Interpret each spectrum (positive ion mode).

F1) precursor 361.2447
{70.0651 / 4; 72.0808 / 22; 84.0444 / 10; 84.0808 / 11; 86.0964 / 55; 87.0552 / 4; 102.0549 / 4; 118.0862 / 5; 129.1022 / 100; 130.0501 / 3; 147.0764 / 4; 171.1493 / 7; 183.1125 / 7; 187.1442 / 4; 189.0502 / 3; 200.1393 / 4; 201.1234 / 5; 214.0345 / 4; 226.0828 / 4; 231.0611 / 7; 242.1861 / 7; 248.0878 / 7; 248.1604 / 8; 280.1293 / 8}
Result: Likely formula C16H32N4O5 ([M+H]+, ion C16H33N4O5+). Estimated probability 0.91. It comes off at 1.9 min.
Peak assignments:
  248.1604: C10H22N3O4+
  242.1861: C12H24N3O2+
  201.1234: C9H17N2O3+
  200.1393: C9H18N3O2+
  183.1125: C9H15N2O2+
  171.1493: C9H19N2O+
  129.1022: C6H13N2O+
  118.0862: C5H12NO2+
  102.0549: C4H8NO2+
  87.0552: C3H7N2O+
  86.0964: C5H12N+
  84.0808: C5H10N+
  84.0444: C4H6NO+
  72.0808: C4H10N+
  70.0651: C4H8N+

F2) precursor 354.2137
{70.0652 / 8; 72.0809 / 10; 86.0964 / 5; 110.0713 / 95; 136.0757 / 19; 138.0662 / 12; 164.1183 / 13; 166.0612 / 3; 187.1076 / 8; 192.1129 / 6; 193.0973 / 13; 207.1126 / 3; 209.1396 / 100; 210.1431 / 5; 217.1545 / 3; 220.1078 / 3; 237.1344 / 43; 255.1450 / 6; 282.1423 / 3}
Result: Likely formula C16H27N5O4 ([M+H]+, ion C16H28N5O4+). Likely class: Polypeptides. Estimated probability 0.99. It comes off at 2.0 min.
Peak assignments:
  255.1450: C11H19N4O3+ (C5H9NO lost)
  237.1344: C11H17N4O2+
  209.1396: C10H17N4O+
  193.0973: C10H13N2O2+
  192.1129: C10H14N3O+
  187.1076: C8H15N2O3+
  164.1183: C9H14N3+
  138.0662: C6H8N3O+
  136.0757: C8H10NO+
  110.0713: C5H8N3+
  86.0964: C5H12N+
  72.0809: C4H10N+
  70.0652: C4H8N+
Possible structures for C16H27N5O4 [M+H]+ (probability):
  CC(C)C(NC(=O)C(NC(=O)C(N)Cc1cnc[nH]1)C(C)C)C(=O)O (0.30)
  something else (0.70)

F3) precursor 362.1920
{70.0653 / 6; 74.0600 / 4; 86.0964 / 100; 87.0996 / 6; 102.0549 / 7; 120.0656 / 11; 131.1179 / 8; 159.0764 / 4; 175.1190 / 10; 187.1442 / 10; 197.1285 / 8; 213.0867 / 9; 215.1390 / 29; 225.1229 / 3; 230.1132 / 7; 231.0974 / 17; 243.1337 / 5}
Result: Likely formula C15H27N3O7 ([M+H]+, ion C15H28N3O7+). Likely class: Polypeptides. Estimated probability 0.96. It comes off at 2.2 min.
Peak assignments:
  243.1337: C11H19N2O4+
  231.0974: C9H15N2O5+
  230.1132: C9H16N3O4+
  215.1390: C10H19N2O3+
  213.0867: C9H13N2O4+
  197.1285: C10H17N2O2+
  187.1442: C9H19N2O2+
  131.1179: C6H15N2O+
  120.0656: C4H10NO3+
  102.0549: C4H8NO2+
  86.0964: C5H12N+
  70.0653: C4H8N+
Possible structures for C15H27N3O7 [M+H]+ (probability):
  Ile-Glu-Thr, CCC(C)C(N)C(=O)NC(CCC(=O)O)C(=O)NC(C(=O)O)C(C)O (0.25)
  Leu-Glu-Thr, CC(C)CC(N)C(=O)NC(CCC(=O)O)C(=O)NC(C(=O)O)C(C)O (0.05)
  something else (0.70)

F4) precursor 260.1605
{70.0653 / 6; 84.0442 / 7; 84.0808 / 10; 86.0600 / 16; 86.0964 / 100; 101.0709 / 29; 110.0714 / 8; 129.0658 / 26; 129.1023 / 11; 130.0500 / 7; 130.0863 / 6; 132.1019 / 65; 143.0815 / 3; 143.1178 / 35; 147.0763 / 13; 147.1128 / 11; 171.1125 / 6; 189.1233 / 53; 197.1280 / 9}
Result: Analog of Gly-Ile (CCC(C)C(NC(=O)CN)C(=O)O); mass difference +71.0371, +C3H5NO. Ion C11H22N3O4+, neutral C11H21N3O4. The scaffold is a hypothesis. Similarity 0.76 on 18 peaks. It comes off at 2.5 min.
Peak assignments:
  197.1280: C10H17N2O2+ (CH5NO2 lost)
  189.1233: C8H17N2O3+ (C3H5NO lost)
  171.1125: C8H15N2O2+ (C3H7NO2 lost)
  147.1128: C6H15N2O2+
  143.1178: C7H15N2O+
  132.1019: C6H14NO2+
  130.0863: C6H12NO2+
  130.0500: C5H8NO3+
  129.1023: C6H13N2O+
  110.0714: C5H8N3+
  86.0964: C5H12N+
  86.0600: C4H8NO+
  84.0808: C5H10N+
  84.0442: C4H6NO+
  70.0653: C4H8N+

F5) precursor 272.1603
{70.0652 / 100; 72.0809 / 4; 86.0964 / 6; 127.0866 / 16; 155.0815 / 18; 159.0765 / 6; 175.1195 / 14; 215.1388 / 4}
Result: Likely formula C12H21N3O4 ([M+H]+, ion C12H22N3O4+). Likely class: Polypeptides. Estimated probability 0.99. It comes off at 2.2 min.
Peak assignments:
  159.0765: C6H11N2O3+
  155.0815: C7H11N2O2+
  127.0866: C6H11N2O+
  86.0964: C5H12N+
  72.0809: C4H10N+
  70.0652: C4H8N+

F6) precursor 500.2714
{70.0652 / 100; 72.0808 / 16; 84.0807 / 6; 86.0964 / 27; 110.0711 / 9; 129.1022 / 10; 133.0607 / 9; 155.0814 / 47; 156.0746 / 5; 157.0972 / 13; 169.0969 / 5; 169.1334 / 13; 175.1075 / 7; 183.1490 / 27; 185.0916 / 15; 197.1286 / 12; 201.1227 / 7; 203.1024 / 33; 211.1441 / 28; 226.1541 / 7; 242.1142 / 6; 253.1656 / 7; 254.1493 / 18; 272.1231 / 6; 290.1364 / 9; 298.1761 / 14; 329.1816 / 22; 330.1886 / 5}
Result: Likely formula C22H37N5O8 ([M+H]+, ion C22H38N5O8+). Likely class: Polypeptides. Estimated probability 0.98. It comes off at 2.5 min.
Peak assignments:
  329.1816: C14H25N4O5+
  298.1761: C14H24N3O4+
  272.1231: C11H18N3O5+
  254.1493: C12H20N3O3+
  253.1656: C12H21N4O2+
  242.1142: C10H16N3O4+
  226.1541: C11H20N3O2+
  211.1441: C11H19N2O2+
  203.1024: C8H15N2O4+
  201.1227: C9H17N2O3+
  197.1286: C10H17N2O2+
  185.0916: C8H13N2O3+
  183.1490: C10H19N2O+
  175.1075: C7H15N2O3+
  169.1334: C9H17N2O+
  169.0969: C8H13N2O2+
  157.0972: C7H13N2O2+
  155.0814: C7H11N2O2+
  133.0607: C4H9N2O3+
  129.1022: C6H13N2O+
  110.0711: C5H8N3+
  86.0964: C5H12N+
  84.0807: C5H10N+
  72.0808: C4H10N+
  70.0652: C4H8N+

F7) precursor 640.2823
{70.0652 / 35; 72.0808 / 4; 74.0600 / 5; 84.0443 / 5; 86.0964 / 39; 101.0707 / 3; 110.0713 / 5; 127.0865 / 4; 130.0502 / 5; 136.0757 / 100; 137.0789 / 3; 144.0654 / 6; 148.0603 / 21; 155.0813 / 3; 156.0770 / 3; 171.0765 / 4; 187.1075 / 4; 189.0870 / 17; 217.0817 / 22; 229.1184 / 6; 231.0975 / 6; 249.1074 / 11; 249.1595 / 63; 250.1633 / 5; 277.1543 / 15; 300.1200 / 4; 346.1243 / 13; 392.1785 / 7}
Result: Likely formula C28H41N5O12 ([M+H]+, ion C28H42N5O12+). Likely class: Polypeptides. Estimated probability 1.00. It comes off at 2.7 min.
Peak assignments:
  346.1243: C13H20N3O8+
  277.1543: C15H21N2O3+
  249.1595: C14H21N2O2+
  249.1074: C9H17N2O6+
  231.0975: C9H15N2O5+
  229.1184: C10H17N2O4+
  217.0817: C8H13N2O5+
  189.0870: C7H13N2O4+
  171.0765: C7H11N2O3+
  148.0603: C5H10NO4+
  144.0654: C6H10NO3+
  136.0757: C8H10NO+
  130.0502: C5H8NO3+
  110.0713: C5H8N3+
  86.0964: C5H12N+
  84.0443: C4H6NO+
  74.0600: C3H8NO+
  72.0808: C4H10N+
  70.0652: C4H8N+
Possible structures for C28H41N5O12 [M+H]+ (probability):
  CC(C)CC(NC(=O)C(N)Cc1ccc(O)cc1)C(=O)NC(CC(=O)O)C(=O)NC(C(=O)NC(CCC(=O)O)C(=O)O)C(C)O (in silico) (0.09)
  CCC(C)C(NC(=O)C(N)Cc1ccc(O)cc1)C(=O)NC(CC(=O)O)C(=O)NC(C(=O)NC(CCC(=O)O)C(=O)O)C(C)O (in silico) (0.05)
  something else (0.86)

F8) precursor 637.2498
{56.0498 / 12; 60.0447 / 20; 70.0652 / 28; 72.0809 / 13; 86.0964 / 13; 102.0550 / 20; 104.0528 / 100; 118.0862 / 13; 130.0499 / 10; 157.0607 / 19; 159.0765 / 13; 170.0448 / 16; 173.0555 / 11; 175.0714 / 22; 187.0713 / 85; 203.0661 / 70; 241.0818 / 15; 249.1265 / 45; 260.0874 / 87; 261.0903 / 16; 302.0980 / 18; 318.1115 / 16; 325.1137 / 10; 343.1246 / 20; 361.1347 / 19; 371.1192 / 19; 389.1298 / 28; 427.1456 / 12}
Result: Likely formula C24H40N6O12S ([M+H]+, ion C24H41N6O12S+). Likely class: Carboxylic acids and derivatives. Estimated probability 0.97. It comes off at 2.7 min.
Peak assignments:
  389.1298: C14H21N4O9+
  343.1246: C13H19N4O7+
  302.0980: C11H16N3O7+
  260.0874: C9H14N3O6+
  241.0818: C10H13N2O5+
  203.0661: C7H11N2O5+
  187.0713: C7H11N2O4+
  175.0714: C6H11N2O4+
  173.0555: C6H9N2O4+
  170.0448: C7H8NO4+
  159.0765: C6H11N2O3+
  157.0607: C6H9N2O3+
  130.0499: C5H8NO3+
  118.0862: C5H12NO2+
  104.0528: C4H10NS+
  102.0550: C4H8NO2+
  86.0964: C5H12N+
  72.0809: C4H10N+
  70.0652: C4H8N+
  60.0447: C2H6NO+
  56.0498: C3H6N+

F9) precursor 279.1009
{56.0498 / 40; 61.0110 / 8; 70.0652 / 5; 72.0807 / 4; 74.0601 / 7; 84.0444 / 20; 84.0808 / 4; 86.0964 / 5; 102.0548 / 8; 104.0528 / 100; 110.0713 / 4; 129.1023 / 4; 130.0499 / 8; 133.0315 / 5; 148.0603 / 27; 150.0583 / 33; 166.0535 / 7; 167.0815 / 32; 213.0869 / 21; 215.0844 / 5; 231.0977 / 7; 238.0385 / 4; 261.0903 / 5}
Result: Likely formula C10H18N2O5S ([M+H]+, ion C10H19N2O5S+). Likely class: Carboxylic acids and derivatives. Estimated probability 1.00. It comes off at 1.6 min.
Peak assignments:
  261.0903: C10H17N2O4S+ (H2O lost)
  231.0977: C9H15N2O5+ (CH4S lost)
  215.0844: C9H15N2O2S+ (CH2O2 + H2O lost)
  213.0869: C9H13N2O4+ (CH6OS lost)
  167.0815: C8H11N2O2+
  166.0535: C5H12NO3S+
  150.0583: C5H12NO2S+
  148.0603: C5H10NO4+
  133.0315: C5H9O2S+
  130.0499: C5H8NO3+
  104.0528: C4H10NS+
  102.0548: C4H8NO2+
  86.0964: C5H12N+
  84.0808: C5H10N+
  84.0444: C4H6NO+
  74.0601: C3H8NO+
  72.0807: C4H10N+
  70.0652: C4H8N+
  61.0110: C2H5S+
  56.0498: C3H6N+

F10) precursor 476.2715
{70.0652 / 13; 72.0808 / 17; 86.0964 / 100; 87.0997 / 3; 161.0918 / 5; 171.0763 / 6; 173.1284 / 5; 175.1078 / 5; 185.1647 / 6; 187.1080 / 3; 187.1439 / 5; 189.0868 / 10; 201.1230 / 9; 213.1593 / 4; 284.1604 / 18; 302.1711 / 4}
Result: Likely formula C20H37N5O8 ([M+H]+, ion C20H38N5O8+). Estimated probability 0.94. It comes off at 2.8 min.
Peak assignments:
  284.1604: C13H22N3O4+
  213.1593: C11H21N2O2+
  201.1230: C9H17N2O3+
  189.0868: C7H13N2O4+
  187.1439: C9H19N2O2+
  185.1647: C10H21N2O+
  175.1078: C7H15N2O3+
  173.1284: C8H17N2O2+
  171.0763: C7H11N2O3+
  161.0918: C6H13N2O3+
  86.0964: C5H12N+
  72.0808: C4H10N+
  70.0652: C4H8N+

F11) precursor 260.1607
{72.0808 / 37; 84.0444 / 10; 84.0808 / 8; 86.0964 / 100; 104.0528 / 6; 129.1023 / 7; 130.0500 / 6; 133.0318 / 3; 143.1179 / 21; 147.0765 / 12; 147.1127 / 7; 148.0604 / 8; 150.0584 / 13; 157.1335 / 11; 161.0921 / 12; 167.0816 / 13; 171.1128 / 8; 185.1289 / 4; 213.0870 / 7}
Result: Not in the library, but it fragments like Leu-Glu (CC(C)CC(N)C(=O)NC(CCC(=O)O)C(=O)O) offset by -0.9840 = +HN -O. That gives C11H21N3O4 ([M+H]+). Treat the relationship as a lead only. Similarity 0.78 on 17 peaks. It comes off at 1.9 min.
Peak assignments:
  171.1128: C8H15N2O2+ (C3H7NO2 lost)
  161.0921: C6H13N2O3+ (C5H9NO lost)
  148.0604: C5H10NO4+
  147.1127: C6H15N2O2+
  147.0765: C5H11N2O3+
  143.1179: C7H15N2O+
  130.0500: C5H8NO3+
  129.1023: C6H13N2O+
  86.0964: C5H12N+
  84.0808: C5H10N+
  84.0444: C4H6NO+
  72.0808: C4H10N+

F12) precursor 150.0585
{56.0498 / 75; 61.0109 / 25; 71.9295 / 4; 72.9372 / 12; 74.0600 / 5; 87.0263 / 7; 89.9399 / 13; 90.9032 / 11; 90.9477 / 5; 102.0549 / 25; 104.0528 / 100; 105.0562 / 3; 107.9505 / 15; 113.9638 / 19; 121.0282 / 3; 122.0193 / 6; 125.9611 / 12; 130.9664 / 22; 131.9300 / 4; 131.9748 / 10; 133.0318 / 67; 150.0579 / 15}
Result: The ion is C5H12NO2S+. Likely class: Carboxylic acids and derivatives. Possibly formed in the source. Estimated probability 1.00. It comes off at 1.2 min.
Peak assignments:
  150.0579: C5H12NO2S+ precursor
  133.0318: C5H9O2S+ (NH3 lost)
  104.0528: C4H10NS+ (CH2O2 lost)
  102.0549: C4H8NO2+ (CH4S lost)
  87.0263: C4H7S+ (CH5NO2 lost)
  74.0600: C3H8NO+ (C2H4OS lost)
  61.0109: C2H5S+ (C3H7NO2 lost)
  56.0498: C3H6N+ (C2H6O2S lost)

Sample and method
Species named by the depositors: Mammalia
Mass spectrometer: Q Exactive
Extract: 50% methanol
Material: in vitro digested food
Method: LC-MS/MS, Q Exactive, DDA
Dataset: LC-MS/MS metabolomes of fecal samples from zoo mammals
